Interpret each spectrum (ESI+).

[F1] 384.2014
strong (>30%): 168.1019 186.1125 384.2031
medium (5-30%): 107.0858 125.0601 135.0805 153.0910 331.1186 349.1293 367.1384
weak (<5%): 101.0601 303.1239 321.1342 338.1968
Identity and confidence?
C19H30NO7+; most likely C19H29NO7 as [M+H]+. No structure assigned. Confidence 0.93. Retention 217 s.
Annotated peaks: 384.2031 = C19H30NO7+ (precursor) | 338.1968 = C18H28NO5+ (CH2O2 lost) | 321.1342 = C17H21O6+ (C2H9NO lost) | 303.1239 = C17H19O5+ (C2H11NO2 lost) | 186.1125 = C9H16NO3+ | 168.1019 = C9H14NO2+ | 153.0910 = C9H13O2+ | 125.0601 = C7H9O2+ | 107.0858 = C8H11+ | 101.0601 = C5H9O2+

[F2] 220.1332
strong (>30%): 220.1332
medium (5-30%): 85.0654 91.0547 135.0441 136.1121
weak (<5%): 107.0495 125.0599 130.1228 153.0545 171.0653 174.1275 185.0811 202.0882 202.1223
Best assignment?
The ion is C13H18NO2+. Confidence 1.00. Retention 184 s.
Annotated peaks: 220.1332 = C13H18NO2+ (precursor) | 202.1223 = C13H16NO+ (H2O lost) | 174.1275 = C12H16N+ (CH2O2 lost) | 136.1121 = C9H14N+ (C4H4O2 lost) | 135.0441 = C8H7O2+ (C5H11N lost) | 125.0599 = C7H9O2+ (C6H9N lost) | 107.0495 = C7H7O+ | 91.0547 = C7H7+ | 85.0654 = C5H9O+

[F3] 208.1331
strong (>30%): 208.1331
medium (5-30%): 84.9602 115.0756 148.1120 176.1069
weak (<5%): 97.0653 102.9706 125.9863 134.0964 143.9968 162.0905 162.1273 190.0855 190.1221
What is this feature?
The ion is C12H18NO2+. Confidence 0.99. Retention 201 s.
Annotated peaks: 208.1331 = C12H18NO2+ (precursor) | 190.1221 = C12H16NO+ (H2O lost) | 176.1069 = C11H14NO+ (CH4O lost) | 162.1273 = C11H16N+ (CH2O2 lost) | 162.0905 = C10H12NO+ (C2H6O lost) | 148.1120 = C10H14N+ (C2H4O2 lost) | 134.0964 = C9H12N+ (C3H6O2 lost) | 115.0756 = C6H11O2+ (C6H7N lost) | 97.0653 = C6H9O+

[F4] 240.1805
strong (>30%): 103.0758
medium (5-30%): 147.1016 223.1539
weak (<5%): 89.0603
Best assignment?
[M+NH4]+ of C10H22O5: Tetraglyme, COCCOCCOCCOCCOC. Class: Organooxygen compounds. Confidence 0.97. Retention 220 s.
Annotated peaks: 223.1539 = C10H23O5+ (NH3 lost) | 147.1016 = C7H15O3+ (C3H11NO2 lost) | 103.0758 = C5H11O2+ | 89.0603 = C4H9O2+
Ranked candidates for C10H22O5 [M+NH4]+: Tetraglyme, COCCOCCOCCOCCOC (0.97) | none of these (0.03)

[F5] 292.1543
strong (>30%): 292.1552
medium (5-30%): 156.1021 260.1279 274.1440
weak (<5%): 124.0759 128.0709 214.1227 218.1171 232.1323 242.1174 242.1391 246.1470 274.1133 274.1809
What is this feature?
The ion is C16H22NO4+. Confidence 0.97. Retention 184 s.
Annotated peaks: 292.1552 = C16H22NO4+ (precursor) | 274.1440 = C16H20NO3+ (H2O lost) | 260.1279 = C15H18NO3+ (CH4O lost) | 242.1391 = C12H20NO4+ (C4H2 lost) | 242.1174 = C15H16NO2+ (CH6O2 lost) | 218.1171 = C13H16NO2+ (C3H6O2 lost) | 214.1227 = C14H16NO+ (C2H6O3 lost) | 156.1021 = C8H14NO2+ | 128.0709 = C6H10NO2+ | 124.0759 = C7H10NO+

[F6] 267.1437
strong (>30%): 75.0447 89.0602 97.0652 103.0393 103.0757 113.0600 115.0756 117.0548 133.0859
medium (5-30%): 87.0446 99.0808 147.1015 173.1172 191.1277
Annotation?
C11H23O7+; most likely C11H22O7 as [M+H]+. No structure assigned. Confidence 0.95. Retention 197 s.
Annotated peaks: 191.1277 = C9H19O4+ (C2H4O3 lost) | 173.1172 = C9H17O3+ (C2H6O4 lost) | 147.1015 = C7H15O3+ | 117.0548 = C5H9O3+ | 115.0756 = C6H11O2+ | 113.0600 = C6H9O2+ | 103.0757 = C5H11O2+ | 103.0393 = C4H7O3+ | 99.0808 = C6H11O+ | 97.0652 = C6H9O+ | 89.0602 = C4H9O2+ | 87.0446 = C4H7O2+ | 75.0447 = C3H7O2+

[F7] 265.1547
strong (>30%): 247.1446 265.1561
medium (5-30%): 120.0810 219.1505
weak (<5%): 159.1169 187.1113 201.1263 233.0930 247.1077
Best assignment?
The ion is C14H21N2O3+. Confidence 0.98. Retention 183 s.
Annotated peaks: 265.1561 = C14H21N2O3+ (precursor) | 247.1446 = C14H19N2O2+ (H2O lost) | 187.1113 = C13H15O+ (CH6N2O2 lost) | 159.1169 = C12H15+ | 120.0810 = C8H10N+
Ranked candidates for C14H20N2O3 [M+H]+: CC(C)C(NC(=O)CNCc1ccccc1)C(=O)O (0.08) | Phenylalanylvaline, CC(C)C(NC(=O)C(N)Cc1ccccc1)C(=O)O (0.03) | none of these (0.89)

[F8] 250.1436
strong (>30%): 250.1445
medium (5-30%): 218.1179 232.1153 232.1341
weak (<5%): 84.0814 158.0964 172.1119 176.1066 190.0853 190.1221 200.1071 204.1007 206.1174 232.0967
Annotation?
The ion is C14H20NO3+. Confidence 0.97. Retention 181 s.
Annotated peaks: 250.1445 = C14H20NO3+ (precursor) | 232.1341 = C14H18NO2+ (H2O lost) | 218.1179 = C13H16NO2+ (CH4O lost) | 206.1174 = C12H16NO2+ (C2H4O lost) | 200.1071 = C13H14NO+ (CH6O2 lost) | 190.1221 = C12H16NO+ (C2H4O2 lost) | 176.1066 = C11H14NO+ (C3H6O2 lost) | 172.1119 = C12H14N+ (C2H6O3 lost) | 158.0964 = C11H12N+ (C3H8O3 lost) | 84.0814 = C5H10N+

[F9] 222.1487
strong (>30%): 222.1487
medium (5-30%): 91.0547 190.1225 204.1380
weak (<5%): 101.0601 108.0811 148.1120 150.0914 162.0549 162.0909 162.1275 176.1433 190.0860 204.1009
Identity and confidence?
The ion is C13H20NO2+. Confidence 1.00. Retention 214 s.
Annotated peaks: 222.1487 = C13H20NO2+ (precursor) | 204.1380 = C13H18NO+ (H2O lost) | 190.1225 = C12H16NO+ (CH4O lost) | 176.1433 = C12H18N+ (CH2O2 lost) | 162.1275 = C11H16N+ (C2H4O2 lost) | 162.0909 = C10H12NO+ (C3H8O lost) | 150.0914 = C9H12NO+ (C4H8O lost) | 148.1120 = C10H14N+ (C3H6O2 lost) | 108.0811 = C7H10N+ | 101.0601 = C5H9O2+ | 91.0547 = C7H7+

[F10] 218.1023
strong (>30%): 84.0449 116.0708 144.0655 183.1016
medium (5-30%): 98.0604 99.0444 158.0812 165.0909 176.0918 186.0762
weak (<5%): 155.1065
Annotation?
C9H16NO5+; most likely C9H15NO5 as [M+H]+. No structure assigned. Class: Carboxylic acids and derivatives. Confidence 0.98. Retention 176 s.
Annotated peaks: 186.0762 = C8H12NO4+ (CH4O lost) | 176.0918 = C7H14NO4+ (C2H2O lost) | 158.0812 = C7H12NO3+ (C2H4O2 lost) | 144.0655 = C6H10NO3+ (C3H6O2 lost) | 116.0708 = C5H10NO2+ | 99.0444 = C5H7O2+ | 98.0604 = C5H8NO+ | 84.0449 = C4H6NO+
Ranked candidates for C9H15NO5 [M+H]+: dimethyl (2S)-2-acetamidopentanedioate, COC(=O)CCC(NC(C)=O)C(=O)OC (0.45) | 2-(butanoylamino)pentanedioic acid, CCCC(=O)NC(CCC(=O)O)C(=O)O (0.16) | none of these (0.39)

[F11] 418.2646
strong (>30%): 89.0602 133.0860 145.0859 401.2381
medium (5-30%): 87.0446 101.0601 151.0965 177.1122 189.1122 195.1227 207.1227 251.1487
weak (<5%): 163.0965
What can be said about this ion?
C17H40NO10+; most likely C17H36O10 as [M+NH4]+. No structure assigned. Class: Glycerolipids. Confidence 1.00. Retention 196 s.
Annotated peaks: 401.2381 = C17H37O10+ (NH3 lost) | 207.1227 = C9H19O5+ | 195.1227 = C8H19O5+ | 189.1122 = C9H17O4+ | 177.1122 = C8H17O4+ | 163.0965 = C7H15O4+ | 151.0965 = C6H15O4+ | 101.0601 = C5H9O2+ | 89.0602 = C4H9O2+ | 87.0446 = C4H7O2+
Ranked candidates for C17H36O10 [M+NH4]+: OCCOCCOCCOCCOCCOCC(O)COCCOCCO (in silico) (0.08) | OCCOCCOCCOCCOCC(O)COCCOCCOCCO (in silico) (0.07) | none of these (0.85)

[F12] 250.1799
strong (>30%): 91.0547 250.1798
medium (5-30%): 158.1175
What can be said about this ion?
C15H24NO2+; most likely C15H24NO2 as [M]+. No structure assigned. Confidence 0.91. Retention 217 s.
Annotated peaks: 250.1798 = C15H24NO2+ (precursor) | 158.1175 = C8H16NO2+ (C7H8 lost) | 91.0547 = C7H7+
Ranked candidates: C[N+](C)(CCCCCC(=O)O)Cc1ccccc1 as [M]+ (in silico) (0.21) | 8-(benzylamino)octanoic acid, O=C(O)CCCCCCCNCc1ccccc1 as [M+H]+ (0.03) | none of these (0.76)

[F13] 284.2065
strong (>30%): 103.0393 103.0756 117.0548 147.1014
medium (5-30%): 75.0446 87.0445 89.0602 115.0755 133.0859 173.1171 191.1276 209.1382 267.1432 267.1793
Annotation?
C12H30NO6+; most likely C12H26O6 as [M+NH4]+. No structure assigned. Confidence 0.97. Retention 199 s.
Annotated peaks: 209.1382 = C9H21O5+ (C3H9NO lost) | 191.1276 = C9H19O4+ (C3H11NO2 lost) | 173.1171 = C9H17O3+ | 147.1014 = C7H15O3+ | 117.0548 = C5H9O3+ | 115.0755 = C6H11O2+ | 103.0756 = C5H11O2+ | 103.0393 = C4H7O3+ | 89.0602 = C4H9O2+ | 87.0445 = C4H7O2+ | 75.0446 = C3H7O2+

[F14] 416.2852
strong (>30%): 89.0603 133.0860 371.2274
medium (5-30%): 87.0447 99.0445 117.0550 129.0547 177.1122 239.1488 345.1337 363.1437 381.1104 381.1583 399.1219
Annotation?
C18H42NO9+; most likely C18H38O9 as [M+NH4]+. No structure assigned. Class: Organooxygen compounds. Confidence 0.91. Retention 213 s.
Annotated peaks: 371.2274 = C16H35O9+ (C2H7N lost) | 239.1488 = C10H23O6+ | 177.1122 = C8H17O4+ | 129.0547 = C6H9O3+ | 117.0550 = C5H9O3+ | 99.0445 = C5H7O2+ | 89.0603 = C4H9O2+ | 87.0447 = C4H7O2+

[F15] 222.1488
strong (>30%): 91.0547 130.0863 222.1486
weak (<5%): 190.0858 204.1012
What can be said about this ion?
The ion is C13H20NO2+. Confidence 1.00. Retention 191 s.
Annotated peaks: 222.1486 = C13H20NO2+ (precursor) | 130.0863 = C6H12NO2+ (C7H8 lost) | 91.0547 = C7H7+

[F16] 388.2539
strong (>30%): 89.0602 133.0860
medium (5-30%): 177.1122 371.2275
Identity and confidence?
[M+NH4]+ of C16H34O9: Octaethylene glycol, OCCOCCOCCOCCOCCOCCOCCOCCO. Class: Organooxygen compounds. Confidence 0.91. Retention 211 s.
Annotated peaks: 371.2275 = C16H35O9+ (NH3 lost) | 177.1122 = C8H17O4+ | 89.0602 = C4H9O2+
Ranked candidates for C16H34O9 [M+NH4]+: Octaethylene glycol, OCCOCCOCCOCCOCCOCCOCCOCCO (0.91) | none of these (0.09)

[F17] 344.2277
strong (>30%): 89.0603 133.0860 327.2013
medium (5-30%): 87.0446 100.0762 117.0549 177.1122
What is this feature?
[M+NH4]+ of C14H30O8: heptaethylene glycol, OCCOCCOCCOCCOCCOCCOCCO. Confidence 0.95. Retention 203 s.
Annotated peaks: 327.2013 = C14H31O8+ (NH3 lost) | 177.1122 = C8H17O4+ | 117.0549 = C5H9O3+ | 89.0603 = C4H9O2+ | 87.0446 = C4H7O2+
Ranked candidates for C14H30O8 [M+NH4]+: heptaethylene glycol, OCCOCCOCCOCCOCCOCCOCCO (0.95) | none of these (0.05)

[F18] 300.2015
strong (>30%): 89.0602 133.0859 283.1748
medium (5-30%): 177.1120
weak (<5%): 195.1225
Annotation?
[M+NH4]+ of C12H26O7: Hexaethylene glycol, OCCOCCOCCOCCOCCOCCO. Class: Organooxygen compounds. Confidence 0.95. Retention 177 s.
Annotated peaks: 283.1748 = C12H27O7+ (NH3 lost) | 195.1225 = C8H19O5+ | 89.0602 = C4H9O2+
Ranked candidates for C12H26O7 [M+NH4]+: Hexaethylene glycol, OCCOCCOCCOCCOCCOCCO (0.95) | none of these (0.05)

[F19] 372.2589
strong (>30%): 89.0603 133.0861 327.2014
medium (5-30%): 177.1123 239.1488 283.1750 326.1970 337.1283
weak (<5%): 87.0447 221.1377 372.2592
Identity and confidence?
C16H38NO8+; most likely C16H34O8 as [M+NH4]+. No structure assigned. Confidence 0.94. Retention 192 s.
Annotated peaks: 372.2592 = C16H38NO8+ (precursor) | 327.2014 = C14H31O8+ (C2H7N lost) | 283.1750 = C12H27O7+ (C4H11NO lost) | 239.1488 = C10H23O6+ | 177.1123 = C8H17O4+ | 89.0603 = C4H9O2+ | 87.0447 = C4H7O2+
Ranked candidates for C16H34O8 [M+NH4]+: CCOCCOCCOCCOCCOCCOCCOCCO (0.20) | none of these (0.80)

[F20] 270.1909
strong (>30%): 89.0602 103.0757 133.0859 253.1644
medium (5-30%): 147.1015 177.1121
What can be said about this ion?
[M+NH4]+ of C11H24O6: 2,5,8,11,14-Pentaoxahexadecan-16-ol, COCCOCCOCCOCCOCCO. Class: Organooxygen compounds. Confidence 0.95. Retention 201 s.
Annotated peaks: 253.1644 = C11H25O6+ (NH3 lost) | 177.1121 = C8H17O4+ (C3H11NO2 lost) | 147.1015 = C7H15O3+ | 103.0757 = C5H11O2+ | 89.0602 = C4H9O2+
Ranked candidates for C11H24O6 [M+NH4]+: 2,5,8,11,14-Pentaoxahexadecan-16-ol, COCCOCCOCCOCCOCCO (0.95) | none of these (0.05)

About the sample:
Source given for the study: environmental samples
MS platform: Q Exactive
Study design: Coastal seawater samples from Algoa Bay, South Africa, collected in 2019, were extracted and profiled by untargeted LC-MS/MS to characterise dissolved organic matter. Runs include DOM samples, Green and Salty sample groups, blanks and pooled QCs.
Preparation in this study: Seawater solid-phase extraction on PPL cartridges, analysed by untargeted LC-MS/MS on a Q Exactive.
Material: coastal sea water DOM
Extract: PPL solid-phase extraction
Data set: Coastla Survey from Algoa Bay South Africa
